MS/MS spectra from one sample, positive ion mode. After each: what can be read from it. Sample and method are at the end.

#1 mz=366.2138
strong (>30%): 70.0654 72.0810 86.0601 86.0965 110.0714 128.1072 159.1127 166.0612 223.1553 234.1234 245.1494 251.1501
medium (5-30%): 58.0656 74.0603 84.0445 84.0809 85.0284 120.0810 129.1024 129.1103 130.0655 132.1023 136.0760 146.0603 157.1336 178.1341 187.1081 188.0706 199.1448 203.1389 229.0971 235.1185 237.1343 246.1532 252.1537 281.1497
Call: Likely formula C17H27N5O4 ([M+H]+, ion C17H28N5O4+). Confidence 0.95. Elutes at 1.1 min.
Assigned peaks: 281.1497 = C14H21N2O4+ (loss of C3H7N3); 251.1501 = C12H19N4O2+; 245.1494 = C11H21N2O4+; 237.1343 = C11H17N4O2+; 235.1185 = C11H15N4O2+; 234.1234 = C12H16N3O2+; 223.1553 = C11H19N4O+; 203.1389 = C9H19N2O3+; 199.1448 = C10H19N2O2+; 188.0706 = C11H10NO2+; 187.1081 = C8H15N2O3+; 178.1341 = C10H16N3+; 166.0612 = C7H8N3O2+; 159.1127 = C7H15N2O2+; 157.1336 = C8H17N2O+; 146.0603 = C9H8NO+; 136.0760 = C8H10NO+; 132.1023 = C6H14NO2+; 130.0655 = C9H8N+; 129.1024 = C6H13N2O+; 128.1072 = C7H14NO+; 120.0810 = C8H10N+; 110.0714 = C5H8N3+; 86.0965 = C5H12N+; 86.0601 = C4H8NO+; 85.0284 = C4H5O2+; 84.0809 = C5H10N+; 84.0445 = C4H6NO+; 74.0603 = C3H8NO+; 72.0810 = C4H10N+; 70.0654 = C4H8N+; 58.0656 = C3H8N+
Ranked candidates for C17H27N5O4 [M+H]+: CC(C)CC(N)C(=O)NC(Cc1cnc[nH]1)C(=O)N1CCCC1C(=O)O, p=13%; CCC(C)C(N)C(=O)NC(Cc1cnc[nH]1)C(=O)N1CCCC1C(=O)O, p=9%; other, p=78%

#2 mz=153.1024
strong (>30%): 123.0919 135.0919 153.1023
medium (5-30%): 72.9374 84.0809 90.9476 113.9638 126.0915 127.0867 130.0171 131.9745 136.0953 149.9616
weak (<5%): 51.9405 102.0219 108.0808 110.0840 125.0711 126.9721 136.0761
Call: Composition C8H13N2O+; not identified further. Confidence 0.93. Elutes at 1.1 min.
Assigned peaks: 153.1023 = C8H13N2O+ (precursor); 136.0761 = C8H10NO+ (loss of NH3); 135.0919 = C8H11N2+ (loss of H2O); 127.0867 = C6H11N2O+ (loss of C2H2); 126.0915 = C7H12NO+ (loss of HCN); 125.0711 = C6H9N2O+ (loss of C2H4); 123.0919 = C7H11N2+ (loss of CH2O); 84.0809 = C5H10N+ (loss of C3H3NO)

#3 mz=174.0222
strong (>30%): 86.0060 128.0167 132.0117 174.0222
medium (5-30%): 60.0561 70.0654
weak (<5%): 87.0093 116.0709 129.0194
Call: Likely formula C6H7NO3S ([M+H]+, ion C6H8NO3S+). Confidence 0.77. Elutes at 1.2 min.
Assigned peaks: 174.0222 = C6H8NO3S+ (precursor); 132.0117 = C4H6NO2S+ (loss of C2H2O); 128.0167 = C5H6NOS+ (loss of CH2O2); 86.0060 = C3H4NS+ (loss of C3H4O3); 70.0654 = C4H8N+
Ranked candidates for C6H7NO3S [M+H]+: CC(=O)C1=NC(C(=O)O)CS1 (in silico), p=21%; 7-oxo-4-thia-1-azabicyclo[3.2.0]heptane-2-carboxylic acid, O=C(O)C1CSC2CC(=O)N21, p=7%; other, p=72%

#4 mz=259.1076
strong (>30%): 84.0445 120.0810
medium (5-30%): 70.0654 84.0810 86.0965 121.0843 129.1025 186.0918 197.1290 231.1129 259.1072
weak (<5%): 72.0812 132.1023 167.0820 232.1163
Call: Composition C14H15N2O3+; not identified further. Class: Carboxylic acids and derivatives. Confidence 0.99. Elutes at 1.3 min.
Assigned peaks: 259.1072 = C14H15N2O3+ (precursor); 231.1129 = C13H15N2O2+ (loss of CO); 186.0918 = C12H12NO+ (loss of C2H3NO2); 120.0810 = C8H10N+; 84.0810 = C5H10N+; 84.0445 = C4H6NO+; 72.0812 = C4H10N+; 70.0654 = C4H8N+
Ranked candidates for C14H16N2O4 [M+H-H2O]+: 3-(5-benzyl-3,6-dioxopiperazin-2-yl)propanoic acid, O=C(O)CCC1NC(=O)C(Cc2ccccc2)NC1=O, p=41%; other, p=59%

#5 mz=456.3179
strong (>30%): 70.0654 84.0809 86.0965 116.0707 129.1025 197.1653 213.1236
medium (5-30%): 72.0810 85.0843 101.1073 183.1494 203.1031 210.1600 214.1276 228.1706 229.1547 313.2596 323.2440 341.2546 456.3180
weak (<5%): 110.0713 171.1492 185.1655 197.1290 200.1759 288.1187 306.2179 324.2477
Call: Likely formula C22H41N5O5 ([M+H]+, ion C22H42N5O5+). Confidence 0.99. Elutes at 1.6 min.
Assigned peaks: 456.3180 = C22H42N5O5+ (precursor); 341.2546 = C17H33N4O3+; 323.2440 = C17H31N4O2+; 313.2596 = C16H33N4O2+; 229.1547 = C11H21N2O3+; 228.1706 = C11H22N3O2+; 213.1236 = C10H17N2O3+; 210.1600 = C11H20N3O+; 203.1031 = C8H15N2O4+; 200.1759 = C10H22N3O+; 197.1653 = C11H21N2O+; 183.1494 = C10H19N2O+; 129.1025 = C6H13N2O+; 116.0707 = C5H10NO2+; 101.1073 = C5H13N2+; 86.0965 = C5H12N+; 84.0809 = C5H10N+; 72.0810 = C4H10N+; 70.0654 = C4H8N+

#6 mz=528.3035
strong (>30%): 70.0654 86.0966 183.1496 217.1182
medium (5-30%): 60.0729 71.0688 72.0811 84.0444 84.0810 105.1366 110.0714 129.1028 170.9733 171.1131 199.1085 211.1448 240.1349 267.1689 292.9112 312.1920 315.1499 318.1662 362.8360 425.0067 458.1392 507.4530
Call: Likely formula C24H41N5O8 ([M+H]+, ion C24H42N5O8+). Class: Polypeptides. Confidence 0.95. Elutes at 1.7 min.
Assigned peaks: 318.1662 = C13H24N3O6+; 312.1920 = C15H26N3O4+; 240.1349 = C11H18N3O3+; 217.1182 = C9H17N2O4+; 211.1448 = C11H19N2O2+; 199.1085 = C9H15N2O3+; 183.1496 = C10H19N2O+; 171.1131 = C8H15N2O2+; 129.1028 = C6H13N2O+; 110.0714 = C5H8N3+; 86.0966 = C5H12N+; 84.0810 = C5H10N+; 84.0444 = C4H6NO+; 72.0811 = C4H10N+; 70.0654 = C4H8N+

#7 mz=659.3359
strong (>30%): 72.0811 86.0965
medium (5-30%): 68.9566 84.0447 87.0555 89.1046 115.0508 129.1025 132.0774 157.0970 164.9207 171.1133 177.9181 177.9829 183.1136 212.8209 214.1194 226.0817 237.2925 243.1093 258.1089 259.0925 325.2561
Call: Composition C27H47N8O11+; not identified further. Class: Polypeptides. Confidence 0.99. Elutes at 1.7 min.
Assigned peaks: 325.2561 = C12H33N6O4+; 259.0925 = C10H15N2O6+; 258.1089 = C10H16N3O5+; 243.1093 = C9H15N4O4+; 226.0817 = C9H12N3O4+; 214.1194 = C9H16N3O3+; 183.1136 = C9H15N2O2+; 171.1133 = C8H15N2O2+; 157.0970 = C7H13N2O2+; 132.0774 = C4H10N3O2+; 129.1025 = C6H13N2O+; 115.0508 = C4H7N2O2+; 87.0555 = C3H7N2O+; 86.0965 = C5H12N+; 84.0447 = C4H6NO+; 72.0811 = C4H10N+

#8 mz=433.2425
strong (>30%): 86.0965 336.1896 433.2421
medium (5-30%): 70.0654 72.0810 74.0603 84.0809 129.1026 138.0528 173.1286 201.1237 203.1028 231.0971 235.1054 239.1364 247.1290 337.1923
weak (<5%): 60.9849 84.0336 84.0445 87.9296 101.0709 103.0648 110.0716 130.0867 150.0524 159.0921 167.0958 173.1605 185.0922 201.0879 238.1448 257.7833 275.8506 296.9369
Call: Likely formula C20H34N4O5 ([M+Na]+, ion C20H34N4NaO5+). Class: Polypeptides. Confidence 0.91. Elutes at 1.7 min.
Assigned peaks: 433.2421 = C20H34N4NaO5+ (precursor); 336.1896 = C15H27N3NaO4+ (loss of C5H7NO); 247.1290 = C10H19N2O5+; 239.1364 = C10H20N2NaO3+; 238.1448 = C13H20NO3+; 235.1054 = C10H16N2NaO3+; 231.0971 = C9H15N2O5+; 203.1028 = C8H15N2O4+; 201.1237 = C9H17N2O3+; 185.0922 = C8H13N2O3+; 173.1286 = C8H17N2O2+; 159.0921 = C10H11N2+; 150.0524 = C6H9NNaO2+; 138.0528 = C5H9NNaO2+; 130.0867 = C6H12NO2+; 129.1026 = C6H13N2O+; 110.0716 = C5H8N3+; 101.0709 = C4H9N2O+; 86.0965 = C5H12N+; 84.0809 = C5H10N+; 84.0445 = C4H6NO+; 74.0603 = C3H8NO+; 72.0810 = C4H10N+; 70.0654 = C4H8N+
Ranked candidates for C20H34N4O5 [M+Na]+: CC(C)C(N)C(=O)NC(C(=O)N1CCCC1C(=O)N1CCCC1C(=O)O)C(C)C, p=34%; other, p=66%

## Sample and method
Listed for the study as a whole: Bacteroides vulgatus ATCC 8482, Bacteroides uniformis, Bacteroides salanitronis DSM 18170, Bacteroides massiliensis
MS platform: Q Exactive
Preparation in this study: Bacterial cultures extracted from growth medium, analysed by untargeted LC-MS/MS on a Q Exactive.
Time: 0 h
Treatment: bile acids added
Strain: G010509575 | Faecalibacterium Prausnitzii ATCC 27768
Material: bacterial culture
Dataset: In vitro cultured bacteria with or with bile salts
